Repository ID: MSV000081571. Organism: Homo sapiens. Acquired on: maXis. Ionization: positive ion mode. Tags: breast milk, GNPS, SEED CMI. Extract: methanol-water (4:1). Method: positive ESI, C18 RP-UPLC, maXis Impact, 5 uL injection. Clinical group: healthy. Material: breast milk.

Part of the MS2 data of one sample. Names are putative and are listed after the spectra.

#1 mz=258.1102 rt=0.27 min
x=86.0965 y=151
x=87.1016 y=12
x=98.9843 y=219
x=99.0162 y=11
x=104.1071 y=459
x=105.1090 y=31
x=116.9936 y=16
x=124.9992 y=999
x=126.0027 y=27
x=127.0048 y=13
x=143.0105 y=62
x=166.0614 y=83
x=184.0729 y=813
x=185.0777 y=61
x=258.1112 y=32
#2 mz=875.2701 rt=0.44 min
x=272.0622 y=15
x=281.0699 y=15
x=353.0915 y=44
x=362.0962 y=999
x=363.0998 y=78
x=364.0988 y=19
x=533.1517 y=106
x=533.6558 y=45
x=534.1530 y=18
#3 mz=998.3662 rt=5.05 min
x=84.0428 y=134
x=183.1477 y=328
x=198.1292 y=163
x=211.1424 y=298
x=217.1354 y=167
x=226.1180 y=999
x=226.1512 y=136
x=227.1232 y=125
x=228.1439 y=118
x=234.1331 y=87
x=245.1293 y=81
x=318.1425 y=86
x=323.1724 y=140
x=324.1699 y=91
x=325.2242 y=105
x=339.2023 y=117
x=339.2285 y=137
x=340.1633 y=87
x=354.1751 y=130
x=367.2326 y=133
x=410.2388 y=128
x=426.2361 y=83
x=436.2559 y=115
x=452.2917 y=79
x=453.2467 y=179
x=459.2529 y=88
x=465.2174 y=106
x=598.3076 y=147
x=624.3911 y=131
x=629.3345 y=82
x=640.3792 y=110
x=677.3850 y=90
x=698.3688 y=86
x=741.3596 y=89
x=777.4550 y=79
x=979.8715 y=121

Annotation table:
1 (258.1102): C8H20NO6P, seen as [M+H]+. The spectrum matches Glycero-3-phosphocholine, [O-]P(=O)(OCC[N+](C)(C)C)OCC(O)CO (MSI level 2).
Peaks:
  258.1112 C8H21NO6P+ (precursor)
  184.0729 C5H15NO4P+ phosphocholine head group
  124.9992 C2H6O4P+
  104.1071 C5H14NO+ choline
  98.9843 H4O4P+
  86.0965 C5H12N+
2 (875.2701): Unassigned.
3 (998.3662): No confident match or formula.
